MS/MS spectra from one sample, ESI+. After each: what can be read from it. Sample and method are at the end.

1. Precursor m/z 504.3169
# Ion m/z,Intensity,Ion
57.0703,465,C4H9+
85.0285,155,C4H5O2+
94.0650,149,C6H8N+
109.0647,156,C7H9O+
109.1013,148,C8H13+
112.0758,175,C6H10NO+
127.1117,308,C8H15O+
145.1012,482,C11H13+
193.1585,999,C13H21O+
233.1900,161,C16H25O+
288.2318,284,
289.2157,183,
306.2435,363,C19H32NO2+ (C6H14O7 lost)
324.2533,520,C19H34NO3+ (C6H12O6 lost)
Interpretation: Ion C25H46NO9+, likely [M+H]+ of C25H45NO9; structure open. Estimated probability 0.83. RT 4.0 min.

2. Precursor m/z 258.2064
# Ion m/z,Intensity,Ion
67.0546,26,C5H7+ (C9H21NO3 lost)
68.0498,39,C4H6N+ (C10H22O3 lost)
123.9184,26,
156.1741,31,C10H22N+ (C4H6O3 lost)
171.9289,26,
179.0213,25,
180.1745,110,C12H22N+ (C2H6O3 lost)
184.1703,132,C11H22NO+ (C3H6O2 lost)
192.1744,100,C13H22N+ (CH6O3 lost)
210.1846,148,C13H24NO+ (CH4O2 lost)
212.2002,32,C13H26NO+ (CH2O2 lost)
240.1947,43,
258.2062,999,C14H28NO3+ precursor
Interpretation: The ion is C14H28NO3+. Estimated probability 0.98. RT 3.9 min.

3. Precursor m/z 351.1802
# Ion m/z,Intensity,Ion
57.0704,43,C4H9+
83.0493,39,
121.1012,63,C9H13+
125.0597,232,C7H9O2+
137.0233,28,
145.1011,28,
157.1012,71,C12H13+ (C7H14O6 lost)
163.1117,477,C11H15O+ (C8H12O5 lost)
179.0703,48,C10H11O3+ (C9H16O3 lost)
181.1223,999,C11H17O2+ (C8H10O4 lost)
185.0961,65,C13H13O+ (C6H14O5 lost)
217.1222,86,C14H17O2+ (C5H10O4 lost)
235.1329,46,C14H19O3+ (C5H8O3 lost)
351.1761,46,C19H27O6+ precursor
Interpretation: Best ion formula, uncertain: C19H27O6+. Estimated probability 0.82. RT 4.1 min.
Chance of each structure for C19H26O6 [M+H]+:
- CC(=CC=C(O)C(=O)O)C(=O)CCC1C(=O)CCC2(C)C(O)CCC12 (0.24)
- not listed (0.76)

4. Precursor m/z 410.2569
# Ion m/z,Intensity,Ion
67.0546,37,
69.0702,47,C5H9+
81.0701,67,C6H9+
83.0856,32,
95.0855,103,C7H11+
109.1012,52,C8H13+
123.1171,29,
140.0375,999,C3H10NO3S+
392.2461,133,C19H38NO5S+ (H2O lost)
Interpretation: Formula only (level 4): C19H39NO6S, [M+H]+. RT 5.2 min.

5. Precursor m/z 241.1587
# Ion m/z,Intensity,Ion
91.0546,54,C7H7+ (C10H14O lost)
117.0699,55,C9H9+ (C8H12O lost)
129.0700,134,C10H9+ (C7H12O lost)
141.0700,91,C11H9+ (C6H12O lost)
143.0857,76,C11H11+ (C6H10O lost)
155.0853,58,C12H11+ (C5H10O lost)
157.1013,71,C12H13+ (C5H8O lost)
167.0862,74,C13H11+ (C4H10O lost)
169.1007,57,C13H13+ (C4H8O lost)
171.1165,60,C13H15+ (C4H6O lost)
181.1012,188,C14H13+ (C3H8O lost)
197.1323,94,C15H17+ (C2H4O lost)
223.1479,339,C17H19+ (H2O lost)
241.1587,999,C17H21O+ precursor
Interpretation: The ion is C17H21O+. Estimated probability 0.99. RT 5.0 min.

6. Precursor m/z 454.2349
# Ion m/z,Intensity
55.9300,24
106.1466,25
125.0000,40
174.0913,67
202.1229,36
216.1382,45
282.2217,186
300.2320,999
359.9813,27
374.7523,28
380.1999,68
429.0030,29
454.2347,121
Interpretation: Unknown. RT 4.3 min.

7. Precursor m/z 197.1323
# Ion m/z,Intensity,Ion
67.0546,94,C5H7+ (C10H10 lost)
71.0130,99,
81.0700,100,C6H9+ (C9H8 lost)
95.0491,70,
95.0853,135,C7H11+ (C8H6 lost)
99.0441,63,
109.1012,114,C8H13+ (C7H4 lost)
113.9636,90,
133.1010,95,C10H13+ (C5H4 lost)
141.0698,117,C11H9+ (C4H8 lost)
155.0850,297,C12H11+ (C3H6 lost)
169.1009,314,C13H13+ (C2H4 lost)
182.1091,209,C14H14+•
197.1324,999,C15H17+ precursor
Interpretation: The ion is C15H17+. Estimated probability 0.94. RT 4.8 min.

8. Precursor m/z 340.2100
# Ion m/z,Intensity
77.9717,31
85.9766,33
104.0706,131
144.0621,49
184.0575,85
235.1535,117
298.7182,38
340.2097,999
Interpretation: Unknown. RT 4.0 min.

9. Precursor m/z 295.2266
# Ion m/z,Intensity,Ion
57.0704,567,C4H9+
67.0546,278,C5H7+
71.0858,591,C5H11+
81.0700,463,C6H9+
91.0542,275,C7H7+
93.0699,307,C7H9+
95.0855,344,C7H11+
119.0855,999,C9H11+ (C9H20O3 lost)
133.1012,401,C10H13+ (C8H18O3 lost)
137.0961,286,
141.1273,355,C9H17O+ (C9H14O2 lost)
193.1588,310,
197.1531,333,
277.2169,413,C18H29O2+ (H2O lost)
Interpretation: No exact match. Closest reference: 8-hydroxy-8-(3-octyloxiran-2-yl)octanoic acid, CCCCCCCCC1OC1C(O)CCCCCCC(=O)O ([M+H-H2O]+ 297.2424), shifted by -2.0157 (-H2). (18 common, 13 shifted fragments) Ion formula C18H31O3+. Treat the relationship as a lead only. RT 4.7 min.

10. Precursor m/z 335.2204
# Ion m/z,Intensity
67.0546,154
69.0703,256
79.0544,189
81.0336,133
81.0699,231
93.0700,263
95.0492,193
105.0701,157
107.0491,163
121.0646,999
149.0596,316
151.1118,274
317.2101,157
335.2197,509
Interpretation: Unassigned. RT 5.3 min.

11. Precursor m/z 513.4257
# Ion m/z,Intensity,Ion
55.0548,46,C4H7+
57.0704,49,C4H9+
69.0702,75,C5H9+
81.0700,135,C6H9+
83.0859,99,C6H11+
86.0965,696,C5H12N+
95.0856,135,C7H11+
97.1013,143,C7H13+
99.0803,34,
109.1013,56,C8H13+
132.1019,999,C6H14NO2+
135.1166,136,C10H15+
137.1328,51,C10H17+
149.1326,40,
Interpretation: The ion is C29H57N2O5+. Estimated probability 0.94. RT 4.9 min.

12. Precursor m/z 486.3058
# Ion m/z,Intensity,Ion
56.0500,80,C3H6N+
80.0497,254,C5H6N+
81.0701,93,C6H9+
82.0654,197,C5H8N+
91.0539,92,C7H7+
94.0653,205,C6H8N+
100.0756,77,C5H10NO+
110.0601,316,C6H8NO+
193.1586,137,C13H21O+
288.2333,227,
306.2428,999,C19H32NO2+ (C6H12O6 lost)
309.0478,81,
324.2538,151,C19H34NO3+ (C6H10O5 lost)
468.2958,230,C25H42NO7+ (H2O lost)
Interpretation: The ion is C25H44NO8+. Estimated probability 0.98. RT 4.8 min.

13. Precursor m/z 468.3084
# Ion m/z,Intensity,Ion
69.0702,36,
109.0050,57,C2H6O3P+
115.9825,46,
126.0318,76,C2H9NO3P+
127.9363,41,
136.9994,48,C3H6O4P+
142.0110,37,
164.0472,128,C5H11NO3P+
165.0310,53,C5H10O4P+
182.0576,999,C5H13NO4P+
268.0337,38,
343.2841,161,C20H39O4+ (C2H8NO3P lost)
432.2871,155,C22H43NO5P+ (2 H2O lost)
450.2956,193,
Interpretation: The ion is C22H47NO7P+. Estimated probability 0.94. RT 5.1 min.

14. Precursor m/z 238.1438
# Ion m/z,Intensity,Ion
109.0647,32,
136.1117,36,
137.0958,27,
178.1226,999,C11H16NO+ (C2H4O2 lost)
238.1438,638,C13H20NO3+ precursor
Interpretation: Ion C13H20NO3+, likely [M+H]+ of C13H19NO3; structure open. Estimated probability 0.85. RT 4.7 min.

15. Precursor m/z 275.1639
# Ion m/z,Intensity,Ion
105.0698,39,
119.0855,33,
131.0854,36,
133.1007,30,
145.1010,64,C11H13+ (C6H10O3 lost)
159.0804,111,C11H11O+ (C6H12O2 lost)
159.1164,37,
169.1007,33,
187.1116,31,
197.1319,31,
215.1430,999,C15H19O+ (C2H4O2 lost)
215.1781,35,
257.1891,46,
275.1642,56,C17H23O3+ precursor
Interpretation: The ion is C17H23O3+. Estimated probability 1.00. RT 4.9 min.

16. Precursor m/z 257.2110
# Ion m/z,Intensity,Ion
57.0340,298,C3H5O+
57.0704,830,C4H9+
67.0546,106,C5H7+ (C10H22O3 lost)
71.0858,473,C5H11+ (C10H18O3 lost)
81.0700,162,C6H9+ (C9H20O3 lost)
83.0855,133,C6H11+ (C9H18O3 lost)
85.1013,253,C6H13+ (C9H16O3 lost)
95.0856,438,C7H11+ (C8H18O3 lost)
97.1013,84,C7H13+ (C8H16O3 lost)
109.1012,352,C8H13+ (C7H16O3 lost)
183.1740,127,C12H23O+ (C3H6O2 lost)
201.1849,143,C12H25O2+ (C3H4O lost)
229.0616,81,
257.2118,999,C15H29O3+ precursor
Interpretation: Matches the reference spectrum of MG 12:0: C15H30O4, ion [M+H-H2O]+. RT 5.4 min.

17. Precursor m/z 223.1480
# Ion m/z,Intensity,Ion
67.0547,34,C5H7+ (C12H12 lost)
81.0702,77,C6H9+ (C11H10 lost)
93.0699,70,C7H9+ (C10H10 lost)
95.0855,95,C7H11+ (C10H8 lost)
107.0854,35,C8H11+ (C9H8 lost)
109.1011,46,C8H13+ (C9H6 lost)
129.0701,62,C10H9+ (C7H10 lost)
141.0701,188,C11H9+ (C6H10 lost)
155.0859,56,C12H11+ (C5H8 lost)
167.0855,119,C13H11+ (C4H8 lost)
181.1011,341,C14H13+ (C3H6 lost)
195.1167,61,C15H15+ (C2H4 lost)
199.9966,40,
223.1484,999,C17H19+ precursor
Interpretation: The ion is C17H19+. Estimated probability 0.99. RT 5.0 min.

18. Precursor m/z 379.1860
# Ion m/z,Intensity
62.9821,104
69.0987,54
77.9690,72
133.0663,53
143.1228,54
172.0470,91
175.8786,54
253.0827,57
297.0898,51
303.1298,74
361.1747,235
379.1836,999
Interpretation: Unknown. RT 5.0 min.

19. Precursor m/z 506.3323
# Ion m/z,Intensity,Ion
57.0703,114,C4H9+
60.0448,77,C2H6NO+
81.0700,80,C6H9+
82.0653,245,C5H8N+
85.0285,119,C4H5O2+
93.0699,108,C7H9+
94.0651,120,C6H8N+
97.1012,104,C7H13+
112.0756,95,C6H10NO+
290.2476,263,
308.2582,999,C19H34NO2+ (C6H14O7 lost)
326.2689,88,C19H36NO3+ (C6H12O6 lost)
470.3109,188,C25H44NO7+ (2 H2O lost)
488.3211,75,C25H46NO8+ (H2O lost)
Interpretation: Ion C25H48NO9+, likely [M+H]+ of C25H47NO9; structure open. Estimated probability 0.90. RT 3.8 min.

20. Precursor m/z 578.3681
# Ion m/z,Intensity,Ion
59.0733,38,
73.0286,68,C3H5O2+
86.0962,38,
104.1069,999,C5H14NO+
116.9982,47,
132.1020,159,C6H14NO2+
362.4192,53,
560.3569,131,C32H50NO7+ (H2O lost)
Interpretation: Best ion formula, uncertain: C32H52NO8+. Estimated probability 0.52. RT 5.3 min.

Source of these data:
Source given for the study: environmental samples
Mass spectrometer: Q Exactive
Method: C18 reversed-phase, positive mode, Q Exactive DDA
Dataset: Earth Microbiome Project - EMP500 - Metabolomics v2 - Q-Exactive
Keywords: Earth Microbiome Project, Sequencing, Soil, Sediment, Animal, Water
